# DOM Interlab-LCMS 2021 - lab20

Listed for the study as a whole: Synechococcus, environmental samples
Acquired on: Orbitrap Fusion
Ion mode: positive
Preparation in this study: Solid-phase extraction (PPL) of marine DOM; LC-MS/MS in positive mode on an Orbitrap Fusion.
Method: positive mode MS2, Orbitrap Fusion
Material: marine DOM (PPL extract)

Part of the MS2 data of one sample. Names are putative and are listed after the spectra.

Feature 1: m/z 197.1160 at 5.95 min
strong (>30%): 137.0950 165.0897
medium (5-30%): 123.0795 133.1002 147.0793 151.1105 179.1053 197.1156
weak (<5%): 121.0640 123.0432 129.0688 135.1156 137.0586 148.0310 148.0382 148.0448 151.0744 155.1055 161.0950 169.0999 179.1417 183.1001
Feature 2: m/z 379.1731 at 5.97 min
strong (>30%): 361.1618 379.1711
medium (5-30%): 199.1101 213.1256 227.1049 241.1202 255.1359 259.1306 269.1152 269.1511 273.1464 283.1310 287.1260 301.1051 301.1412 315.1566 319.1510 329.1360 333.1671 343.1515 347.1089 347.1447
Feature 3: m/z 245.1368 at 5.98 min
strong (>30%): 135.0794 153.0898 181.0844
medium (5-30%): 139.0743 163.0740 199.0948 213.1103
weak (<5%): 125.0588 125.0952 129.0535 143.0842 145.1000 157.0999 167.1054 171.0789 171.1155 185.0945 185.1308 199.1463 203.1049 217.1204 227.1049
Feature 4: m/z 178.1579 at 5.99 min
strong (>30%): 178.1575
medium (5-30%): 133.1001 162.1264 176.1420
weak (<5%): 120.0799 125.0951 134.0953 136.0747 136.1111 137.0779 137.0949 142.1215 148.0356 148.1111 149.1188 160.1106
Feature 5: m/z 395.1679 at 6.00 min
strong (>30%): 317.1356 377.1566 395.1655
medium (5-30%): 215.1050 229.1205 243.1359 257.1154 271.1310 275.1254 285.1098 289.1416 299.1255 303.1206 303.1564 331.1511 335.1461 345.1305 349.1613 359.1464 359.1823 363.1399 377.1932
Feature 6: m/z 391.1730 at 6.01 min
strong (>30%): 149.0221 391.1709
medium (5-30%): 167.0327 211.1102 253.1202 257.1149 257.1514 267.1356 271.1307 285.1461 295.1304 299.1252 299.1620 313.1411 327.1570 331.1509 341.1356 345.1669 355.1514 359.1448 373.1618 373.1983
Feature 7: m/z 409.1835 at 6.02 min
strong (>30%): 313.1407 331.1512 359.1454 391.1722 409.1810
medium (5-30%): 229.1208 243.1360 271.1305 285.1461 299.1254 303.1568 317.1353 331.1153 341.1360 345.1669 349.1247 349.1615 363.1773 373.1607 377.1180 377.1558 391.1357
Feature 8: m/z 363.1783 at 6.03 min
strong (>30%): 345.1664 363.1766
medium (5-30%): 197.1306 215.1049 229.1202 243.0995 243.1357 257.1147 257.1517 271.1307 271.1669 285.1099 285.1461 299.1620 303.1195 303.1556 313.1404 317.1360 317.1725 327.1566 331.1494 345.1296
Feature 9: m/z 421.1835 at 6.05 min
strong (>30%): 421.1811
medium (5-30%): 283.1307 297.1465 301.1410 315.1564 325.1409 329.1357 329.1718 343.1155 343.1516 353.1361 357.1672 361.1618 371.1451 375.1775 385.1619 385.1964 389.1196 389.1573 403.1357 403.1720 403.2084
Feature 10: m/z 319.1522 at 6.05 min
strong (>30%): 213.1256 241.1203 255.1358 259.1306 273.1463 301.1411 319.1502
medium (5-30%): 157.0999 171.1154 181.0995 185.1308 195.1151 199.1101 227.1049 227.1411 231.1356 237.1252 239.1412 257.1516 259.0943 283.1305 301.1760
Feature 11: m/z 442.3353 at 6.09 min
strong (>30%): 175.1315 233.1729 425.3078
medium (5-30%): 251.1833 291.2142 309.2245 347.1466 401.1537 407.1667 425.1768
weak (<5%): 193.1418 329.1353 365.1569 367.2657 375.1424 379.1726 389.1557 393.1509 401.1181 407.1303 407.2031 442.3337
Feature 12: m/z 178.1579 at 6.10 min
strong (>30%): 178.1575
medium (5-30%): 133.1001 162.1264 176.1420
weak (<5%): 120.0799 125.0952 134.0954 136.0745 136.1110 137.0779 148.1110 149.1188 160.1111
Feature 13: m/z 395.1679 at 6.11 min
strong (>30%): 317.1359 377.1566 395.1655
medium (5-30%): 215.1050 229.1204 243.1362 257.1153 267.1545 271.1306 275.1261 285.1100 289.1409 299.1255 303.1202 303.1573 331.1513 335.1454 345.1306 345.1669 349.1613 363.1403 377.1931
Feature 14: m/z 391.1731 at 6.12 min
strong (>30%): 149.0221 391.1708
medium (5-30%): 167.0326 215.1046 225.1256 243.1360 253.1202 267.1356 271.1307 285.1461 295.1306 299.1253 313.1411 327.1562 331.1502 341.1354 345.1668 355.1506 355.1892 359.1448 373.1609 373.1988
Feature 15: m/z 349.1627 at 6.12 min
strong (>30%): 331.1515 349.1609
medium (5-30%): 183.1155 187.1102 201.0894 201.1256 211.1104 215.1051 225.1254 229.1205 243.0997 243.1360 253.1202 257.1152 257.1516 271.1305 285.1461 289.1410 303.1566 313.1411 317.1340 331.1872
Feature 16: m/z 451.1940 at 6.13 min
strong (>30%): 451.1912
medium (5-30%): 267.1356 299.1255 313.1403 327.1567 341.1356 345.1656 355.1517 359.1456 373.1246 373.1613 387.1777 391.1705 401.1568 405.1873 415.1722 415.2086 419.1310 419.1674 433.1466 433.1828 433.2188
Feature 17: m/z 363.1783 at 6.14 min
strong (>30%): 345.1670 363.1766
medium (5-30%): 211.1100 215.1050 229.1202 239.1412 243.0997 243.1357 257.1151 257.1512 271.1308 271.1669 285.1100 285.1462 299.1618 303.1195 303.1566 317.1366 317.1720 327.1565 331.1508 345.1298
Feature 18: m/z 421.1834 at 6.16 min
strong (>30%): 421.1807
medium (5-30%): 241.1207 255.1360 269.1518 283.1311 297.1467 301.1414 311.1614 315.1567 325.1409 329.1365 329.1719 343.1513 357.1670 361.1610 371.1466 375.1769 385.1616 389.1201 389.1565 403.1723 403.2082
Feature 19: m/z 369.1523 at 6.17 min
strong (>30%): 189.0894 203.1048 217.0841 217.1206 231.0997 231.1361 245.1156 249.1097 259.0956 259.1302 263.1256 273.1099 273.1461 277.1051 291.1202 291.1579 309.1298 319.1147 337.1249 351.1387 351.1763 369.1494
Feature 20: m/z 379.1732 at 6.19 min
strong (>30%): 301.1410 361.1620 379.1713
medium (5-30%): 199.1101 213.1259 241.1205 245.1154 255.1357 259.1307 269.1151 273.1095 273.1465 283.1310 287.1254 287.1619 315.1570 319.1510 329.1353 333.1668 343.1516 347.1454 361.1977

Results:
1 (197.1160): The ion is C11H17O3+. Confidence 1.00.
Peaks: 123.0795 C8H11O+ (loss of C3H6O2); 133.1002 C10H13+ (loss of CH2O2 + H2O); 137.0950 C9H13O+ (loss of C2H4O2); 147.0793 C10H11O+ (loss of CH6O2); 151.1105 C10H15O+ (loss of CH2O2); 165.0897 C10H13O2+ (loss of CH4O); 179.1053 C11H15O2+ (loss of H2O); 197.1156 precursor
2 (379.1731): The ion is C20H27O7+. Confidence 1.00.
Peaks: 199.1101 C14H15O+; 213.1256 C15H17O+; 227.1049 C15H15O2+; 241.1202 C16H17O2+; 255.1359 C17H19O2+; 259.1306 C16H19O3+; 269.1152 C17H17O3+; 269.1511 C18H21O2+; 273.1464 C17H21O3+; 283.1310 C18H19O3+ (loss of C2H8O4); 287.1260 C17H19O4+ (loss of C3H8O3); 301.1051 C17H17O5+ (loss of C3H10O2); 301.1412 C18H21O4+ (loss of C2H6O3); 315.1566 C19H23O4+ (loss of CH2O2 + H2O); 319.1510 C18H23O5+ (loss of C2H4O2); 329.1360 C19H21O5+ (loss of CH6O2); 333.1671 C19H25O5+ (loss of CH2O2); 343.1515 C20H23O5+ (loss of 2 H2O); 361.1618 C20H25O6+ (loss of H2O); 379.1711 precursor
3 (245.1368): Likely formula C12H20O5 ([M+H]+, ion C12H21O5+). Confidence 0.96.
Peaks: 135.0794 C9H11O+; 139.0743 C8H11O2+; 153.0898 C9H13O2+ (loss of C3H8O3); 163.0740 C10H11O2+ (loss of C2H10O3); 167.1054 C10H15O2+ (loss of C2H6O3); 181.0844 C10H13O3+ (loss of C2H8O2); 199.0948 C10H15O4+ (loss of C2H6O); 213.1103 C11H17O4+ (loss of CH4O)
4 (178.1579): Likely formula C12H19N ([M+H]+, ion C12H20N+). Confidence 0.98.
Peaks: 120.0799 C8H10N+ (loss of C4H10); 133.1001 C10H13+ (loss of C2H7N); 134.0953 C9H12N+ (loss of C3H8); 136.1111 C9H14N+ (loss of C3H6); 148.1111 C10H14N+ (loss of C2H6); 162.1264 C11H16N+ (loss of CH4); 178.1575 precursor
Candidates for C12H19N [M+H]+, with the chance of each: 2,6-Diisopropylaniline, CC(C)c1cccc(C(C)C)c1N: 0.31; none of these: 0.69
5 (395.1679): Likely formula C20H26O8 ([M+H]+, ion C20H27O8+).
Peaks: 215.1050 C14H15O2+; 229.1205 C15H17O2+; 243.1359 C16H19O2+; 257.1154 C16H17O3+; 271.1310 C17H19O3+; 275.1254 C16H19O4+; 285.1098 C17H17O4+; 289.1416 C17H21O4+; 299.1255 C18H19O4+ (loss of C2H8O4); 303.1206 C17H19O5+ (loss of C3H8O3); 303.1564 C18H23O4+ (loss of C2H4O4); 317.1356 C18H21O5+ (loss of C2H6O3); 331.1511 C19H23O5+ (loss of CH2O2 + H2O); 335.1461 C18H23O6+ (loss of C2H4O2); 345.1305 C19H21O6+ (loss of CH6O2); 349.1613 C19H25O6+ (loss of CH2O2); 359.1464 C20H23O6+ (loss of 2 H2O); 363.1399 C19H23O7+ (loss of CH4O); 377.1566 C20H25O7+ (loss of H2O); 395.1655 precursor
6 (391.1730): The ion is C21H27O7+.
Peaks: 149.0221 C8H5O3+; 167.0327 C8H7O4+; 211.1102 C15H15O+; 253.1202 C17H17O2+; 257.1149 C16H17O3+; 257.1514 C17H21O2+; 267.1356 C18H19O2+; 271.1307 C17H19O3+; 285.1461 C18H21O3+; 295.1304 C19H19O3+ (loss of C2H8O4); 299.1252 C18H19O4+ (loss of C3H8O3); 299.1620 C19H23O3+ (loss of C2H4O4); 313.1411 C19H21O4+ (loss of C2H6O3); 327.1570 C20H23O4+ (loss of CH2O2 + H2O); 331.1509 C19H23O5+ (loss of C2H4O2); 341.1356 C20H21O5+ (loss of CH6O2); 345.1669 C20H25O5+ (loss of CH2O2); 355.1514 C21H23O5+ (loss of 2 H2O); 373.1618 C21H25O6+ (loss of H2O); 391.1709 precursor
7 (409.1835): Likely formula C21H28O8 ([M+H]+, ion C21H29O8+).
Peaks: 229.1208 C15H17O2+; 243.1360 C16H19O2+; 271.1305 C17H19O3+; 285.1461 C18H21O3+; 299.1254 C18H19O4+; 303.1568 C18H23O4+; 313.1407 C19H21O4+ (loss of C2H8O4); 317.1353 C18H21O5+ (loss of C3H8O3); 331.1153 C18H19O6+ (loss of C3H10O2); 331.1512 C19H23O5+ (loss of C2H6O3); 341.1360 C20H21O5+ (loss of CH8O3); 345.1669 C20H25O5+ (loss of CH2O2 + H2O); 349.1247 C18H21O7+ (loss of C3H8O); 349.1615 C19H25O6+ (loss of C2H4O2); 359.1454 C20H23O6+ (loss of CH6O2); 363.1773 C20H27O6+ (loss of CH2O2); 373.1607 C21H25O6+ (loss of 2 H2O); 377.1558 C20H25O7+ (loss of CH4O); 391.1722 C21H27O7+ (loss of H2O); 409.1810 precursor
8 (363.1783): The ion is C20H27O6+.
Peaks: 197.1306 C15H17+; 215.1049 C14H15O2+; 229.1202 C15H17O2+; 243.0995 C15H15O3+; 243.1357 C16H19O2+; 257.1147 C16H17O3+; 257.1517 C17H21O2+; 271.1307 C17H19O3+ (loss of C3H8O3); 271.1669 C18H23O2+ (loss of C2H4O4); 285.1099 C17H17O4+ (loss of C3H10O2); 285.1461 C18H21O3+ (loss of C2H6O3); 299.1620 C19H23O3+ (loss of CH2O2 + H2O); 303.1195 C17H19O5+ (loss of C3H8O); 313.1404 C19H21O4+ (loss of CH6O2); 317.1360 C18H21O5+ (loss of C2H6O); 317.1725 C19H25O4+ (loss of CH2O2); 327.1566 C20H23O4+ (loss of 2 H2O); 345.1664 C20H25O5+ (loss of H2O); 363.1766 precursor
9 (421.1835): The ion is C22H29O8+. Confidence 0.99.
Peaks: 283.1307 C18H19O3+; 297.1465 C19H21O3+; 301.1410 C18H21O4+; 315.1564 C19H23O4+; 325.1409 C20H21O4+ (loss of C2H8O4); 329.1357 C19H21O5+ (loss of C3H8O3); 329.1718 C20H25O4+ (loss of C2H4O4); 343.1155 C19H19O6+ (loss of C3H10O2); 343.1516 C20H23O5+ (loss of C2H6O3); 353.1361 C21H21O5+ (loss of CH8O3); 357.1672 C21H25O5+ (loss of CH2O2 + H2O); 361.1618 C20H25O6+ (loss of C2H4O2); 371.1451 C21H23O6+ (loss of CH6O2); 375.1775 C21H27O6+ (loss of CH2O2); 385.1619 C22H25O6+ (loss of 2 H2O); 389.1573 C21H25O7+ (loss of CH4O); 403.1720 C22H27O7+ (loss of H2O); 421.1811 precursor
10 (319.1522): The ion is C18H23O5+. Confidence 1.00.
Peaks: 157.0999 C12H13+; 171.1154 C13H15+; 181.0995 C14H13+; 185.1308 C14H17+; 195.1151 C15H15+; 199.1101 C14H15O+; 213.1256 C15H17O+; 227.1049 C15H15O2+ (loss of C3H8O3); 227.1411 C16H19O+ (loss of C2H4O4); 231.1356 C15H19O2+ (loss of C3H4O3); 237.1252 C17H17O+ (loss of CH6O4); 239.1412 C17H19O+ (loss of CH4O4); 241.1203 C16H17O2+ (loss of C2H6O3); 255.1358 C17H19O2+ (loss of CH2O2 + H2O); 257.1516 C17H21O2+ (loss of CH2O3); 259.0943 C15H15O4+ (loss of C3H8O); 259.1306 C16H19O3+ (loss of C2H4O2); 273.1463 C17H21O3+ (loss of CH2O2); 283.1305 C18H19O3+ (loss of 2 H2O); 301.1411 C18H21O4+ (loss of H2O); 319.1502 precursor
11 (442.3353): Likely formula C21H44O8 ([M+NH4]+, ion C21H48NO8+). Confidence 0.91.
Peaks: 175.1315 C9H19O3+; 233.1729 C12H25O4+; 251.1833 C12H27O5+; 309.2245 C15H33O6+; 367.2657 C18H39O7+ (loss of C3H9NO); 425.3078 C21H45O8+ (loss of NH3); 442.3337 precursor
12 (178.1579): Likely formula C12H19N ([M+H]+, ion C12H20N+). Likely class: Benzene and substituted derivatives. Confidence 0.98.
Peaks: 120.0799 C8H10N+ (loss of C4H10); 133.1001 C10H13+ (loss of C2H7N); 134.0954 C9H12N+ (loss of C3H8); 136.1110 C9H14N+ (loss of C3H6); 148.1110 C10H14N+ (loss of C2H6); 162.1264 C11H16N+ (loss of CH4); 178.1575 precursor
Candidates for C12H19N [M+H]+, with the chance of each: 2,6-Diisopropylaniline, CC(C)c1cccc(C(C)C)c1N: 0.31; none of these: 0.69
13 (395.1679): Likely formula C20H26O8 ([M+H]+, ion C20H27O8+).
Peaks: 215.1050 C14H15O2+; 229.1204 C15H17O2+; 243.1362 C16H19O2+; 257.1153 C16H17O3+; 271.1306 C17H19O3+; 275.1261 C16H19O4+; 285.1100 C17H17O4+; 289.1409 C17H21O4+; 299.1255 C18H19O4+ (loss of C2H8O4); 303.1202 C17H19O5+ (loss of C3H8O3); 303.1573 C18H23O4+ (loss of C2H4O4); 317.1359 C18H21O5+ (loss of C2H6O3); 331.1513 C19H23O5+ (loss of CH2O2 + H2O); 335.1454 C18H23O6+ (loss of C2H4O2); 345.1306 C19H21O6+ (loss of CH6O2); 349.1613 C19H25O6+ (loss of CH2O2); 363.1403 C19H23O7+ (loss of CH4O); 377.1566 C20H25O7+ (loss of H2O); 395.1655 precursor
14 (391.1731): The ion is C21H27O7+. Confidence 1.00.
Peaks: 149.0221 C8H5O3+; 167.0326 C8H7O4+; 215.1046 C14H15O2+; 225.1256 C16H17O+; 243.1360 C16H19O2+; 253.1202 C17H17O2+; 267.1356 C18H19O2+; 271.1307 C17H19O3+; 285.1461 C18H21O3+; 295.1306 C19H19O3+ (loss of C2H8O4); 299.1253 C18H19O4+ (loss of C3H8O3); 313.1411 C19H21O4+ (loss of C2H6O3); 327.1562 C20H23O4+ (loss of CH2O2 + H2O); 341.1354 C20H21O5+ (loss of CH6O2); 345.1668 C20H25O5+ (loss of CH2O2); 355.1506 C21H23O5+ (loss of 2 H2O); 373.1609 C21H25O6+ (loss of H2O); 391.1708 precursor
15 (349.1627): The ion is C19H25O6+. Confidence 1.00.
Peaks: 183.1155 C14H15+; 187.1102 C13H15O+; 201.0894 C13H13O2+; 201.1256 C14H17O+; 211.1104 C15H15O+; 215.1051 C14H15O2+; 225.1254 C16H17O+; 229.1205 C15H17O2+; 243.0997 C15H15O3+; 243.1360 C16H19O2+; 253.1202 C17H17O2+ (loss of C2H8O4); 257.1152 C16H17O3+ (loss of C3H8O3); 257.1516 C17H21O2+ (loss of C2H4O4); 271.1305 C17H19O3+ (loss of C2H6O3); 285.1461 C18H21O3+ (loss of CH2O2 + H2O); 289.1410 C17H21O4+ (loss of C2H4O2); 303.1566 C18H23O4+ (loss of CH2O2); 313.1411 C19H21O4+ (loss of 2 H2O); 331.1515 C19H23O5+ (loss of H2O); 349.1609 precursor
16 (451.1940): Likely formula C23H30O9 ([M+H]+, ion C23H31O9+). Confidence 0.87.
Peaks: 267.1356 C18H19O2+; 299.1255 C18H19O4+; 313.1403 C19H21O4+; 327.1567 C20H23O4+; 341.1356 C20H21O5+; 355.1517 C21H23O5+ (loss of C2H8O4); 359.1456 C20H23O6+ (loss of C3H8O3); 373.1246 C20H21O7+ (loss of C3H10O2); 373.1613 C21H25O6+ (loss of C2H6O3); 387.1777 C22H27O6+ (loss of CH2O2 + H2O); 401.1568 C22H25O7+ (loss of CH6O2); 405.1873 C22H29O7+ (loss of CH2O2); 415.1722 C23H27O7+ (loss of 2 H2O); 419.1674 C22H27O8+ (loss of CH4O); 433.1828 C23H29O8+ (loss of H2O); 451.1912 precursor
17 (363.1783): The ion is C20H27O6+.
Peaks: 211.1100 C15H15O+; 215.1050 C14H15O2+; 229.1202 C15H17O2+; 239.1412 C17H19O+; 243.0997 C15H15O3+; 243.1357 C16H19O2+; 257.1151 C16H17O3+; 257.1512 C17H21O2+; 271.1308 C17H19O3+ (loss of C3H8O3); 271.1669 C18H23O2+ (loss of C2H4O4); 285.1100 C17H17O4+ (loss of C3H10O2); 285.1462 C18H21O3+ (loss of C2H6O3); 299.1618 C19H23O3+ (loss of CH2O2 + H2O); 303.1195 C17H19O5+ (loss of C3H8O); 303.1566 C18H23O4+ (loss of C2H4O2); 317.1366 C18H21O5+ (loss of C2H6O); 317.1720 C19H25O4+ (loss of CH2O2); 327.1565 C20H23O4+ (loss of 2 H2O); 331.1508 C19H23O5+ (loss of CH4O); 345.1670 C20H25O5+ (loss of H2O); 363.1766 precursor
18 (421.1834): The ion is C22H29O8+.
Peaks: 241.1207 C16H17O2+; 255.1360 C17H19O2+; 269.1518 C18H21O2+; 283.1311 C18H19O3+; 297.1467 C19H21O3+; 301.1414 C18H21O4+; 311.1614 C20H23O3+; 315.1567 C19H23O4+; 325.1409 C20H21O4+ (loss of C2H8O4); 329.1365 C19H21O5+ (loss of C3H8O3); 329.1719 C20H25O4+ (loss of C2H4O4); 343.1513 C20H23O5+ (loss of C2H6O3); 357.1670 C21H25O5+ (loss of CH2O2 + H2O); 361.1610 C20H25O6+ (loss of C2H4O2); 371.1466 C21H23O6+ (loss of CH6O2); 375.1769 C21H27O6+ (loss of CH2O2); 385.1616 C22H25O6+ (loss of 2 H2O); 389.1565 C21H25O7+ (loss of CH4O); 403.1723 C22H27O7+ (loss of H2O); 421.1807 precursor
19 (369.1523): Likely formula C18H24O8 ([M+H]+, ion C18H25O8+).
Peaks: 189.0894 C12H13O2+; 203.1048 C13H15O2+; 217.0841 C13H13O3+; 217.1206 C14H17O2+; 231.0997 C14H15O3+; 231.1361 C15H19O2+; 245.1156 C15H17O3+; 249.1097 C14H17O4+; 259.1302 C16H19O3+; 263.1256 C15H19O4+; 273.1099 C16H17O4+ (loss of C2H8O4); 273.1461 C17H21O3+ (loss of CH4O5); 277.1051 C15H17O5+ (loss of C3H8O3); 291.1202 C16H19O5+ (loss of C2H6O3); 319.1147 C17H19O6+ (loss of CH6O2); 337.1249 C17H21O7+ (loss of CH4O); 369.1494 precursor
20 (379.1732): The ion is C20H27O7+. Confidence 1.00.
Peaks: 199.1101 C14H15O+; 213.1259 C15H17O+; 241.1205 C16H17O2+; 245.1154 C15H17O3+; 255.1357 C17H19O2+; 259.1307 C16H19O3+; 269.1151 C17H17O3+; 273.1095 C16H17O4+; 273.1465 C17H21O3+; 283.1310 C18H19O3+ (loss of C2H8O4); 287.1254 C17H19O4+ (loss of C3H8O3); 287.1619 C18H23O3+ (loss of C2H4O4); 301.1410 C18H21O4+ (loss of C2H6O3); 315.1570 C19H23O4+ (loss of CH2O2 + H2O); 319.1510 C18H23O5+ (loss of C2H4O2); 329.1353 C19H21O5+ (loss of CH6O2); 333.1668 C19H25O5+ (loss of CH2O2); 343.1516 C20H23O5+ (loss of 2 H2O); 347.1454 C19H23O6+ (loss of CH4O); 361.1620 C20H25O6+ (loss of H2O); 379.1713 precursor
